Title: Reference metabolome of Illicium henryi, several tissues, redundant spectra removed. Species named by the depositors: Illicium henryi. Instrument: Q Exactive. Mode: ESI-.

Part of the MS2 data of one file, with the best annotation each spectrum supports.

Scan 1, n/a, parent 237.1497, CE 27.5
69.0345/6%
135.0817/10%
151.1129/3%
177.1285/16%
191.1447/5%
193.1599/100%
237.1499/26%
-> Ion formula C14H21O3-; adduct and structure open. (p = 1.00).
Annotated peaks: 237.1499: precursor; 193.1599: C13H21O- (CO2 lost); 191.1447: C13H19O- (CH2O2 lost); 177.1285: C12H17O- (C2H4O2 lost); 135.0817: C9H11O- (C5H10O2 lost); 69.0345: C4H5O- (C10H16O2 lost)

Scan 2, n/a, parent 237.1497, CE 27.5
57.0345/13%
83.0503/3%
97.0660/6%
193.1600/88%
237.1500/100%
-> Ion formula C14H21O3-; adduct and structure open. (p = 1.00).
Annotated peaks: 237.1500: precursor; 193.1600: C13H21O- (CO2 lost); 97.0660: C6H9O- (C8H12O2 lost); 57.0345: C3H5O- (C11H16O2 lost)

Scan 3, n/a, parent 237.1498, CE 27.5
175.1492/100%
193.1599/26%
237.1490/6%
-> Ion formula C14H21O3-; adduct and structure open. (p = 1.00).
Annotated peaks: 237.1490: precursor; 193.1599: C13H21O- (CO2 lost); 175.1492: C13H19- (CH2O3 lost)

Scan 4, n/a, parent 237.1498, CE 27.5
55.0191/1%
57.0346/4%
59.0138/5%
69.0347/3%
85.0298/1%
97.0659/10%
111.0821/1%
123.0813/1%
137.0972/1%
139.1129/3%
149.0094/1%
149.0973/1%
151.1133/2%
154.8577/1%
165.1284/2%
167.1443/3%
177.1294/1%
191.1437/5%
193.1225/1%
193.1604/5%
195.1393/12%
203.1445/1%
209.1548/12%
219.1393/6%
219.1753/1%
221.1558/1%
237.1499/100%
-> Ion formula C14H21O3-; adduct and structure open. (p = 1.00).
Annotated peaks: 237.1499: precursor; 219.1393: C14H19O2- (H2O lost); 209.1548: C13H21O2- (CO lost); 195.1393: C12H19O2- (C2H2O lost); 193.1604: C13H21O- (CO2 lost); 191.1437: C13H19O- (CH2O2 lost); 177.1294: C12H17O- (C2H4O2 lost); 167.1443: C11H19O- (C3H2O2 lost); 165.1284: C11H17O- (C3H4O2 lost); 151.1133: C10H15O- (C4H6O2 lost); 149.0973: C10H13O- (C4H8O2 lost); 139.1129: C9H15O- (C5H6O2 lost); 137.0972: C9H13O- (C5H8O2 lost); 123.0813: C8H11O- (C6H10O2 lost); 111.0821: C7H11O- (C7H10O2 lost); 97.0659: C6H9O- (C8H12O2 lost); 85.0298: C4H5O2- (C10H16O lost); 69.0347: C4H5O- (C10H16O2 lost); 59.0138: C2H3O2- (C12H18O lost); 57.0346: C3H5O- (C11H16O2 lost); 55.0191: C3H3O- (C11H18O2 lost)

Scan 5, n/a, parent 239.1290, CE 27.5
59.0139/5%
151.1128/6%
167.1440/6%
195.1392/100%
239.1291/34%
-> Ion formula C13H19O4-; adduct and structure open. (p = 1.00).
Annotated peaks: 239.1291: precursor; 195.1392: C12H19O2- (CO2 lost); 167.1440: C11H19O- (C2O3 lost); 151.1128: C10H15O- (C3H4O3 lost); 59.0139: C2H3O2- (C11H16O2 lost)

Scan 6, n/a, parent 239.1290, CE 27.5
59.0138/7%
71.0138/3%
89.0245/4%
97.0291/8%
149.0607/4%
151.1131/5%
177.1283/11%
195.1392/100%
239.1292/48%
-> Ion formula C13H19O4-; adduct and structure open. (p = 1.00).
Annotated peaks: 239.1292: precursor; 195.1392: C12H19O2- (CO2 lost); 177.1283: C12H17O- (CH2O3 lost); 151.1131: C10H15O- (C3H4O3 lost); 149.0607: C9H9O2- (C4H10O2 lost); 97.0291: C5H5O2- (C8H14O2 lost); 59.0138: C2H3O2- (C11H16O2 lost)

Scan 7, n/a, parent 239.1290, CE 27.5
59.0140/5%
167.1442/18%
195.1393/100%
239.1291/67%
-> Ion formula C13H19O4-; adduct and structure open. (p = 1.00).
Annotated peaks: 239.1291: precursor; 195.1393: C12H19O2- (CO2 lost); 167.1442: C11H19O- (C2O3 lost); 59.0140: C2H3O2- (C11H16O2 lost)

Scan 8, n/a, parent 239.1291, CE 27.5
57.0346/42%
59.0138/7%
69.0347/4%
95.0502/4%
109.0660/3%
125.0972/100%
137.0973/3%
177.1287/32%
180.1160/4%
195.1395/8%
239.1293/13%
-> Ion formula C13H19O4-; adduct and structure open. (p = 1.00).
Annotated peaks: 239.1293: precursor; 195.1395: C12H19O2- (CO2 lost); 177.1287: C12H17O- (CH2O3 lost); 125.0972: C8H13O- (C5H6O3 lost); 95.0502: C6H7O- (C7H12O3 lost); 69.0347: C4H5O- (C9H14O3 lost); 59.0138: C2H3O2- (C11H16O2 lost); 57.0346: C3H5O- (C10H14O3 lost)

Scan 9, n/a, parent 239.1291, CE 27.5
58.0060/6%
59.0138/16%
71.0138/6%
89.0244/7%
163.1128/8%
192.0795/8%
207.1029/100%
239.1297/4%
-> Ion formula C13H19O4-; adduct and structure open. (p = 1.00).
Annotated peaks: 239.1297: precursor; 207.1029: C12H15O3- (CH4O lost); 163.1128: C11H15O- (C2H4O3 lost); 89.0244: C3H5O3- (C10H14O lost); 71.0138: C3H3O2- (C10H16O2 lost); 59.0138: C2H3O2- (C11H16O2 lost)

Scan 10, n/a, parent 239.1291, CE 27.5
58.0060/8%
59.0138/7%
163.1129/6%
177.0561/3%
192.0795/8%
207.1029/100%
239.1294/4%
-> Ion formula C13H19O4-; adduct and structure open. (p = 1.00).
Annotated peaks: 239.1294: precursor; 207.1029: C12H15O3- (CH4O lost); 163.1129: C11H15O- (C2H4O3 lost); 59.0138: C2H3O2- (C11H16O2 lost)

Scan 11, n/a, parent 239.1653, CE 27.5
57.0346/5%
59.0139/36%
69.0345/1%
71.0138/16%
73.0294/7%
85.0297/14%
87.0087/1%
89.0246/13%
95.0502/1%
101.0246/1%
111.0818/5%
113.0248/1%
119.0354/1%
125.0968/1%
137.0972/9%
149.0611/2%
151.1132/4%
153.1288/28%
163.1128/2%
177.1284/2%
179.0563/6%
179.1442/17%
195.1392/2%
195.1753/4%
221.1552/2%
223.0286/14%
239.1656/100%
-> Ion formula C14H23O3-; adduct and structure open. (p = 1.00).
Annotated peaks: 239.1656: precursor; 221.1552: C14H21O2- (H2O lost); 195.1753: C13H23O- (CO2 lost); 195.1392: C12H19O2- (C2H4O lost); 179.1442: C12H19O- (C2H4O2 lost); 177.1284: C12H17O- (C2H6O2 lost); 163.1128: C11H15O- (C3H8O2 lost); 153.1288: C10H17O- (C4H6O2 lost); 151.1132: C10H15O- (C4H8O2 lost); 137.0972: C9H13O- (C5H10O2 lost); 111.0818: C7H11O- (C7H12O2 lost); 89.0246: C3H5O3- (C11H18 lost); 87.0087: C3H3O3- (C11H20 lost); 85.0297: C4H5O2- (C10H18O lost); 73.0294: C3H5O2- (C11H18O lost); 71.0138: C3H3O2- (C11H20O lost); 59.0139: C2H3O2- (C12H20O lost); 57.0346: C3H5O- (C11H18O2 lost)

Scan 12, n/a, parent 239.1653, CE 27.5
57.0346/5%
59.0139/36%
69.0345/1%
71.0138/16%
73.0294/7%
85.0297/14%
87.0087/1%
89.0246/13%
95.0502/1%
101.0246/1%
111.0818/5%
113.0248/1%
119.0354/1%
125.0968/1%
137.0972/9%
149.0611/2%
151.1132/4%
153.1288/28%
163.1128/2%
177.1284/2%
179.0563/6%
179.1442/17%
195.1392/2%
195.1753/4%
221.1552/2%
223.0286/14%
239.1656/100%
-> Ion formula C14H23O3-; adduct and structure open. (p = 1.00).
Annotated peaks: 239.1656: precursor; 221.1552: C14H21O2- (H2O lost); 195.1753: C13H23O- (CO2 lost); 195.1392: C12H19O2- (C2H4O lost); 179.1442: C12H19O- (C2H4O2 lost); 177.1284: C12H17O- (C2H6O2 lost); 163.1128: C11H15O- (C3H8O2 lost); 153.1288: C10H17O- (C4H6O2 lost); 151.1132: C10H15O- (C4H8O2 lost); 137.0972: C9H13O- (C5H10O2 lost); 111.0818: C7H11O- (C7H12O2 lost); 89.0246: C3H5O3- (C11H18 lost); 87.0087: C3H3O3- (C11H20 lost); 85.0297: C4H5O2- (C10H18O lost); 73.0294: C3H5O2- (C11H18O lost); 71.0138: C3H3O2- (C11H20O lost); 59.0139: C2H3O2- (C12H20O lost); 57.0346: C3H5O- (C11H18O2 lost)
